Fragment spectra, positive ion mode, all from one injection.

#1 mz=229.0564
**TOP, >70%** 129.029 [C4H5N2O3+]
**MID, 10-30%** 101.035 [C3H5N2O2+], 229.056 [precursor]
**LOW, <10%** 58.029 [C2H4NO+], 128.045 [C4H6N3O2+], 144.040 [C4H6N3O3+ (C3H3NO2 lost)], 144.961, 147.040 [C4H7N2O4+ (C3H2N2O lost)], 172.035 [C5H6N3O4+ (C2H3NO lost)], 185.066
What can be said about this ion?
C7H9N4O5+; most likely C7H8N4O5 as [M+H]+. No structure assigned. Eluted at 7.7 min.

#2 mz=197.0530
**TOP, >70%** 197.053 [precursor]
**MID, 10-30%** 151.048 [C5H8N2NaO2+ (CH2O2 lost)], 152.032 [C5H7NNaO3+ (CH3NO lost)], 169.058 [C5H10N2NaO3+ (CO lost)], 180.027 [C6H7NNaO4+ (NH3 lost)]
**LOW, <10%** 84.960, 123.053 [C4H8N2NaO+ (C2H2O3 lost)], 168.968
Best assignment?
C6H10N2NaO4+; most likely C6H10N2O4 as [M+Na]+. No structure assigned. Likely class: Carboxylic acids and derivatives. Eluted at 2.3 min.
Ranked candidates for C6H10N2O4 [M+Na]+: 5-amino-2-formamido-5-oxopentanoic acid, NC(=O)CCC(NC=O)C(=O)O (in silico): 0.20; 4,4-diformamidobutanoic acid, O=CNC(CCC(=O)O)NC=O: 0.04; none of these: 0.76

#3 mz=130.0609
**TOP, >70%** 57.045 [C2H5N2+ (C2H3NO2 lost)], 130.061 [precursor]
**HIGH, 30-70%** 60.045 [C2H6NO+ (C2H2N2O lost)], 84.044, 102.066 [C3H8N3O+ (CO lost)]
**MID, 10-30%** 61.040
**LOW, <10%** 84.081, 88.039
What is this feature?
C4H8N3O2+; most likely C4H7N3O2 as [M+H]+. No structure assigned. Eluted at 1.7 min.
Ranked candidates for C4H7N3O2 [M+H]+: 2-amino-4-hydroxy-3-methyl-4H-imidazol-5-one, CN1C(=N)NC(=O)C1O: 0.33; 5-hydroxy-2-methyliminoimidazolidin-4-one, CN=C1NC(=O)C(O)N1: 0.04; none of these: 0.63

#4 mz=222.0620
**TOP, >70%** 176.057 [C7H6N5O+ (CH2O2 lost)]
**HIGH, 30-70%** 205.036 [C8H5N4O3+ (NH3 lost)]
**MID, 10-30%** 163.025, 187.025, 222.062 [precursor]
**LOW, <10%** 159.030
Best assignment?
Level 4: C8H7N5O3 | [M+H]+. Eluted at 7.3 min.

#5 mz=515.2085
**TOP, >70%** 72.081 [C4H10N+]
**HIGH, 30-70%** 231.061 [C8H11N2O6+], 240.134 [C11H18N3O3+], 248.087 [C8H14N3O6+], 268.129 [C12H18N3O4+]
**MID, 10-30%** 70.029 [C3H4NO+], 87.055 [C3H7N2O+], 214.034 [C8H8NO6+], 214.118 [C9H16N3O3+], 337.150 [C15H21N4O5+], 354.176, 382.174, 383.156 [C16H23N4O7+], 480.172 [C20H26N5O9+ (H2O + NH3 lost)]
**LOW, <10%** 189.050 [C6H9N2O5+], 203.065 [C7H11N2O5+], 213.050 [C8H9N2O5+], 312.119 [C13H18N3O6+], 330.129 [C13H20N3O7+], 355.160, 452.177 [C19H26N5O8+ (CH5NO2 lost)], 498.183 [C20H28N5O10+ (NH3 lost)]
Identity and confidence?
C20H31N6O10+; most likely C20H30N6O10 as [M+H]+. No structure assigned. Likely class: Polypeptides. Eluted at 7.5 min.
Ranked candidates for C20H30N6O10 [M+H]+: CC(C)C(NC(=O)CNC(=O)C1CCC(=O)N1)C(=O)NC(CC(N)=O)C(=O)NC(CC(=O)O)C(=O)O (in silico): 0.17; none of these: 0.83

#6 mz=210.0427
**TOP, >70%** 56.050 [C3H6N+]
**HIGH, 30-70%** 84.044 [C4H6NO+], 136.043 [C4H10NO2S+ (C2H2O3 lost)], 182.048 [C5H12NO4S+ (CO lost)]
**MID, 10-30%** 192.048
**LOW, <10%** 125.035, 126.038, 151.008, 164.038 [C5H10NO3S+ (CH2O2 lost)], 192.033
Best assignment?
C6H12NO5S+; most likely C6H11NO5S as [M+H]+. No structure assigned. Likely class: Carboxylic acids and derivatives. Eluted at 2.7 min.
Ranked candidates for C6H11NO5S [M+H]+: 2-formamido-4-methylsulfonylbutanoic acid, CS(=O)(=O)CCC(NC=O)C(=O)O (in silico): 0.22; none of these: 0.78

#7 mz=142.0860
**TOP, >70%** 98.096 [C6H12N+ (CO2 lost)]
**LOW, <10%** 60.081, 70.065, 84.081, 85.028, 98.060
Identity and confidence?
The ion is C7H12NO2+. Eluted at 2.7 min.

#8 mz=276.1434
**TOP, >70%** 86.096 [C5H12N+], 276.143 [precursor]
**MID, 10-30%** 60.081 [C3H10N+], 85.028 [C4H5O2+], 132.101 [C6H14NO2+], 185.011, 217.070 [C9H13O6+ (C3H9N lost)]
**LOW, <10%** 69.034 [C4H5O+], 84.044 [C4H6NO+], 97.028 [C5H5O2+], 99.044 [C5H7O2+], 103.039 [C4H7O3+], 115.039 [C5H7O3+], 127.039 [C6H7O3+], 144.102 [C7H14NO2+], 145.049 [C6H9O4+], 146.995, 173.044 [C7H9O5+], 212.127 [C11H18NO3+ (CH2O2 + H2O lost)], 213.004, 230.138 [C11H20NO4+ (CH2O2 lost)], 258.133 [C12H20NO5+ (H2O lost)]
Identity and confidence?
The ion is C12H22NO6+. Eluted at 6.8 min.

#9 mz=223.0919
**TOP, >70%** 61.040
**HIGH, 30-70%** 207.031
**MID, 10-30%** 85.028 [C4H5O2+], 91.057
**LOW, <10%** 104.864, 163.033, 163.147, 190.073
Best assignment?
C7H15N2O6+; most likely C7H14N2O6 as [M+H]+. No structure assigned. Likely class: Organooxygen compounds. Eluted at 1.6 min.
Ranked candidates for C7H14N2O6 [M+H]+: NC(=O)NC1OC(CO)C(O)C(O)C1O: 0.35; N=C(N)OC1OC(CO)C(O)C(O)C1O (in silico): 0.08; none of these: 0.57

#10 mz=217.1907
**TOP, >70%** 73.028 [C3H5O2+], 217.191 [precursor]
**HIGH, 30-70%** 158.117 [C8H16NO2+ (C3H9N lost)]
**LOW, <10%** 90.038
What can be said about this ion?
The ion is C11H25N2O2+. Eluted at 2.5 min.
Ranked candidates for C11H25N2O2 [M]+: CCC(C)C(N)C(=O)OCC[N+](C)(C)C (in silico): 0.07; CC(C)CC(N)C(=O)OCC[N+](C)(C)C (in silico): 0.06; none of these: 0.87

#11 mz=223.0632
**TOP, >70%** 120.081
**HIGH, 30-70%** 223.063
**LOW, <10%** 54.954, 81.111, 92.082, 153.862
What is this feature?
Unassigned. Eluted at 7.6 min.

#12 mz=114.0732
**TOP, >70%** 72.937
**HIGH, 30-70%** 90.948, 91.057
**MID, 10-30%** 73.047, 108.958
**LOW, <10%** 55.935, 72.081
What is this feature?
Not annotated. Eluted at 6.4 min.

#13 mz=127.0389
**TOP, >70%** 127.039 [precursor]
**MID, 10-30%** 81.033 [C5H5O+ (CH2O2 lost)], 109.028 [C6H5O2+ (H2O lost)]
**LOW, <10%** 53.039 [C4H5+ (C2H2O3 lost)], 55.018 [C3H3O+ (C3H4O2 lost)], 55.054 [C4H7+ (C2O3 lost)], 57.034 [C3H5O+ (C3H2O2 lost)], 57.935, 69.033 [C4H5O+ (C2H2O2 lost)], 71.049 [C4H7O+ (C2O2 lost)], 83.013 [C4H3O2+ (C2H4O lost)], 83.049 [C5H7O+ (CO2 lost)], 84.044, 85.028 [C4H5O2+ (C2H2O lost)], 85.076, 92.014, 97.028 [C5H5O2+ (CH2O lost)], 99.003, 99.044 [C5H7O2+ (CO lost)], 110.023, 116.965, 116.973
What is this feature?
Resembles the [M+H-H2O]+ spectrum of Monomethyl glutaric acid (COC(=O)CCCC(=O)O, m/z 129.0546); the precursor differs by -H2. (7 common, 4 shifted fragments) Ion formula C6H7O3+. The formula is firmer than the structure. Eluted at 2.3 min.

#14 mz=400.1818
**TOP, >70%** 133.061 [C4H9N2O3+]
**HIGH, 30-70%** 72.081 [C4H10N+]
**MID, 10-30%** 240.134 [C11H18N3O3+]
**LOW, <10%** 55.054, 70.029, 87.055 [C3H7N2O+], 169.061, 215.103, 232.129 [C9H18N3O4+], 268.129 [C12H18N3O4+], 337.152, 383.161
Identity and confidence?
C16H26N5O7+; most likely C16H25N5O7 as [M+H]+. No structure assigned. Likely class: Polypeptides. Eluted at 7.4 min.

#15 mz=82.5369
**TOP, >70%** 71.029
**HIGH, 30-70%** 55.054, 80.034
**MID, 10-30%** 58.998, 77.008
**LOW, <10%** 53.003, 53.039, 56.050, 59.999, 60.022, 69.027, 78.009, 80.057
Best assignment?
Unknown. Eluted at 7.4 min.

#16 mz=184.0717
**TOP, >70%** 110.071 [C5H8N3+ (C2H2O3 lost)], 156.077 [C6H10N3O2+ (CO lost)]
**HIGH, 30-70%** 184.072 [precursor]
**LOW, <10%** 86.096, 95.060, 125.000, 138.066 [C6H8N3O+ (CH2O2 lost)], 166.061 [C7H8N3O2+ (H2O lost)]
Annotation?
The ion is C7H10N3O3+. Likely class: Carboxylic acids and derivatives. Eluted at 1.9 min.

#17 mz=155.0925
**TOP, >70%** 85.076 [C4H9N2+ (C2H2N2O lost)], 110.071 [C5H8N3+ (CH3NO lost)]
**HIGH, 30-70%** 127.098 [C5H11N4+ (CO lost)]
**MID, 10-30%** 113.071 [C5H9N2O+ (CH2N2 lost)]
**LOW, <10%** 68.050 [C4H6N+ (C2H5N3O lost)], 86.060 [C4H8NO+ (C2H3N3 lost)], 89.964, 155.092 [precursor]
Annotation?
C6H11N4O+; most likely C6H10N4O as [M+H]+. No structure assigned. Eluted at 2.6 min.

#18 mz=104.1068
**TOP, >70%** 104.107 [precursor]
**MID, 10-30%** 60.081 [C3H10N+ protonated trimethylamine], 61.029
**LOW, <10%** 58.065 [C3H8N+ dimethyliminium], 59.073, 61.040
Which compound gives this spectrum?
Choline, C[N+](C)(C)CCO; C5H14NO, [M]+. No standard was run. Likely class: Organonitrogen compounds. Eluted at 2.2 min.
Ranked candidates: Choline, C[N+](C)(C)CCO as [M]+: 0.90; 1-(trimethylazaniumyl)ethanolate, CC([O-])[N+](C)(C)C as [M+H]+: 0.03; none of these: 0.07

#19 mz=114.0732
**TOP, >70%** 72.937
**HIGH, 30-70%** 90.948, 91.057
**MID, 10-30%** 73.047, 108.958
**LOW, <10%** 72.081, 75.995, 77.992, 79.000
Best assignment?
No confident match or formula. Eluted at 3.9 min.

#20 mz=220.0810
**TOP, >70%** 102.055 [C4H8NO2+]
**MID, 10-30%** 56.050 [C3H6N+], 120.065 [C4H10NO3+]
**LOW, <10%** 74.060 [C3H8NO+], 84.044 [C4H6NO+], 101.023 [C4H5O3+], 202.071 [C8H12NO5+ (H2O lost)], 220.081 [precursor]
What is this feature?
Neutral formula C8H13NO6 ([M+H]+); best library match O-succinyl-homoserine, SMILES NC(CCOC(=O)CCC(=O)O)C(=O)O. Compound class: Organic acids and derivatives / Carboxylic acids and derivatives. Eluted at 2.7 min.

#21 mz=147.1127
**TOP, >70%** 88.039 [C3H6NO2+ (C3H9N lost)]
**MID, 10-30%** 60.081 [C3H10N+ (C3H5NO2 lost)], 147.113 [precursor]
**LOW, <10%** 128.951
Best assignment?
The ion is C6H15N2O2+. Eluted at 2.5 min.
Ranked candidates: Carbamylcholine, C[N+](C)(C)CCOC(N)=O as [M]+: 0.43; [(2S)-2-amino-2-carboxyethyl]-trimethylazanium, C[N+](C)(C)CC(N)C(=O)O as [M]+: 0.32; Mildronate, C[N+](C)(C)NCCC(=O)[O-] as [M+H]+: 0.05; none of these: 0.20

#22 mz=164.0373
**TOP, >70%** 118.032 [C4H8NOS+ (CH2O2 lost)]
**HIGH, 30-70%** 164.037 [precursor]
**LOW, <10%** 62.990
Best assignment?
The ion is C5H10NO3S+. Likely class: Carboxylic acids and derivatives. Eluted at 1.7 min.
Ranked candidates for C5H9NO3S [M+H]+: 1-oxo-1,4-thiazinane-3-carboxylic acid, O=C(O)C1C[S+]([O-])CCN1: 0.07; 2-amino-4-formylsulfanylbutanoic acid, NC(CCSC=O)C(=O)O: 0.05; none of these: 0.88

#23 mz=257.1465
**TOP, >70%** 140.068 [C5H11NNaO2+]
**MID, 10-30%** 184.073, 224.068, 257.147 [precursor]
**LOW, <10%** 86.096, 104.107 [C5H14NO+]
What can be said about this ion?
The ion is C10H22N2NaO4+. Likely class: Carboxylic acids and derivatives. Eluted at 1.6 min.

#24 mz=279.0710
**TOP, >70%** 219.998 [C4H8NNaO6P+ (C3H9N lost)]
**HIGH, 30-70%** 279.071 [precursor]
**MID, 10-30%** 86.096 [C5H12N+], 206.055 [C5H14NNaO4P+ (C2H3NO2 lost)]
**LOW, <10%** 146.982 [C2H5NaO4P+], 201.987
Identity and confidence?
C7H17N2NaO6P+; most likely C7H17N2O6P as [M+Na]+. No structure assigned. Eluted at 1.5 min.
Ranked candidates for C7H17N2O6P [M+Na]+: C[N+](C)(C)CCOP(=O)([O-])OCC(=O)NO (in silico): 0.10; none of these: 0.90

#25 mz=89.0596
**TOP, >70%** 53.039 [C4H5+ (2 H2O lost)]
**MID, 10-30%** 60.958, 70.942, 70.958, 72.044, 72.081
**LOW, <10%** 55.054, 55.935, 60.013, 67.094, 68.983, 71.068
Identity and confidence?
C4H9O2+; most likely C4H8O2 as [M+H]+. No structure assigned. Eluted at 4.8 min.
Ranked candidates for C4H8O2 [M+H]+: cyclobutane-1,2-diol, OC1CCC1O: 0.14; cyclobutane-1,3-diol, OC1CC(O)C1: 0.06; 3-methylcyclopropane-1,2-diol, CC1C(O)C1O: 0.03; none of these: 0.77

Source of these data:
Organism: Homo sapiens
Method: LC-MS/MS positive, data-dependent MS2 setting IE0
Material: serum
Data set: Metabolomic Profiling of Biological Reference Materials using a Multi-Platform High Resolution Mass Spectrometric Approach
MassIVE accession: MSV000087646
